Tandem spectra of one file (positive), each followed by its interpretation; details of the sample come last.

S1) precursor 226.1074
- strong [40-100%]: 126.0551 [C6H8NO2+],226.1070 [C11H16NO4+ (precursor)]
- medium [10-40%]: 55.0550 [C4H7+],101.0601 [C5H9O2+]
- weak [0-10%]: 83.0498 [C5H7O+],84.0814 [C5H10N+],134.0963 [C9H12N+ (C2H4O4 lost)],180.1008,208.1088
Annotation?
C11H16NO4+; most likely C11H15NO4 as [M+H]+. No structure assigned. It comes off at 1.1 min.
Ranked candidates for C11H15NO4 [M+H]+: 17% 5-(3-hydroxy-2-methyl-4-oxo-1-pyridinyl)pentanoic acid, Cc1c(O)c(=O)ccn1CCCCC(=O)O | 6% Cc1cc(O)cc(=O)n1CCCCC(=O)O (in silico) | 77% not listed

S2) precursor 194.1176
- strong [40-100%]: 135.0441 [C8H7O2+ (C3H9N lost)],194.1174 [C11H16NO2+ (precursor)]
- medium [10-40%]: 58.0659 [C3H8N+]
- weak [0-10%]: 84.0810 [C5H10N+],105.0701 [C8H9+ (C3H7NO2 lost)],120.0807 [C8H10N+ (C3H6O2 lost)],136.0476,153.0551,188.9248
Identity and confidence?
C11H16NO2+; most likely C11H15NO2 as [M+H]+. No structure assigned. It comes off at 1.1 min.

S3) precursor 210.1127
- strong [40-100%]: 210.1123 [C11H16NO3+ (precursor)]
- medium [10-40%]: 84.0813 [C5H10N+],89.0424,100.0761 [C5H10NO+],164.1071 [C10H14NO+ (CH2O2 lost)],186.9652,192.1018 [C11H14NO2+ (H2O lost)]
- weak [0-10%]: 70.0658 [C4H8N+],82.0656 [C5H8N+],110.0602 [C6H8NO+],140.1070 [C8H14NO+ (C3H2O2 lost)],168.1020 [C9H14NO2+ (C2H2O lost)],182.1173 [C10H16NO2+ (CO lost)],193.1334
Which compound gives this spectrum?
C11H16NO3+; most likely C11H15NO3 as [M+H]+. No structure assigned. It comes off at 0.9 min.

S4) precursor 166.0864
- strong [40-100%]: 120.0810 [C8H10N+ (CH2O2 lost)],166.0855 [C9H12NO2+ (precursor)]
- medium [10-40%]: 84.0813 [C5H10N+ (C4H2O2 lost)],84.9602,123.0445 [C7H7O2+ (C2H5N lost)],148.1118
- weak [0-10%]: 58.9679,91.9000,121.0641 [C8H9O+ (CH3NO lost)],147.0441
What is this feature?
C9H12NO2+; most likely C9H11NO2 as [M+H]+. No structure assigned. It comes off at 1.0 min.
Ranked candidates for C9H11NO2 [M+H]+: 47% Phenylalanine, NC(Cc1ccccc1)C(=O)O | 53% not listed

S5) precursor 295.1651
- strong [40-100%]: 86.0970 [C5H12N+],295.1651 [C15H23N2O4+ (precursor)]
- medium [10-40%]: 84.0812 [C5H10N+],100.0760 [C5H10NO+],250.1052
- weak [0-10%]: 70.0657 [C4H8N+],101.0599 [C5H9O2+],120.0812 [C8H10N+],130.0865 [C6H12NO2+],136.0757 [C8H10NO+],165.0538,177.1021 [C10H13N2O+],182.0813 [C9H12NO3+],195.1135 [C10H15N2O2+]
What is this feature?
C15H23N2O4+; most likely C15H22N2O4 as [M+H]+. No structure assigned. Likely class: Carboxylic acids and derivatives. It comes off at 1.1 min.
Ranked candidates for C15H22N2O4 [M+H]+: 6% 2-(6-aminohexanoylamino)-3-(4-hydroxyphenyl)propanoic acid, NCCCCCC(=O)NC(Cc1ccc(O)cc1)C(=O)O | 4% H-Leu-Tyr-OH, CC(C)CC(N)C(=O)NC(Cc1ccc(O)cc1)C(=O)O | 90% not listed

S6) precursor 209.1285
- strong [40-100%]: 209.1284 [C11H17N2O2+ (precursor)]
- medium [10-40%]: 96.0447 [C5H6NO+]
- weak [0-10%]: 55.0550 [C4H7+],84.0814 [C5H10N+],109.0763 [C6H9N2+],110.0602 [C6H8NO+ (C5H9NO lost)],147.0915 [C9H11N2+ (C2H6O2 lost)],149.0596 [C9H9O2+ (C2H8N2 lost)],162.0545,163.0579,187.0082,191.1179 [C11H15N2O+ (H2O lost)],192.1020 [C11H14NO2+ (NH3 lost)],203.9384
Best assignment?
Ion formula probably C11H17N2O2+. It comes off at 1.1 min.

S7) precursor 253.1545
- strong [40-100%]: 140.0343 [C6H6NO3+],154.0498 [C7H8NO3+ (C6H13N lost)],253.1542 [C13H21N2O3+ (precursor)]
- medium [10-40%]: 55.0550 [C4H7+],84.0813 [C5H10N+],101.0601 [C5H9O2+],124.0759 [C7H10NO+],136.0756 [C8H10NO+],148.1117 [C10H14N+],160.1122 [C11H14N+ (C2H7NO3 lost)],208.1332 [C12H18NO2+ (CH3NO lost)],235.1438 [C13H19N2O2+ (H2O lost)]
- weak [0-10%]: 100.0759 [C5H10NO+],130.0868 [C6H12NO2+]
Annotation?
Ion formula probably C13H21N2O3+. It comes off at 1.0 min.

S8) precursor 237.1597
- strong [40-100%]: 237.1595 [C13H21N2O2+ (precursor)]
- medium [10-40%]: 84.0815 [C5H10N+],101.0601 [C5H9O2+],137.1070 [C8H13N2+]
- weak [0-10%]: 55.0549 [C4H7+],83.0496 [C5H7O+],100.0762 [C5H10NO+],120.0809 [C8H10N+],128.1395,138.0915 [C8H12NO+ (C5H9NO lost)],162.2080,163.1942,190.1223 [C12H16NO+ (CH5NO lost)],213.9226
Identity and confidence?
Composition C13H21N2O2+; not identified further. It comes off at 1.3 min.

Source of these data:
Organism or sample type: Rattus norvegicus
Acquired on: Q Exactive
Sample metadata: treatment: control diet; extract: methanol-water methanol-water (1:1); time: time point 1; strain: Sprague Dawley; latitude and longitude as deposited: 42.06 N, 87.67 W; material: feces; method: C18 reverse phase, positive mode, Q Exactive
Study: ONR Primary - Stool and Plasma
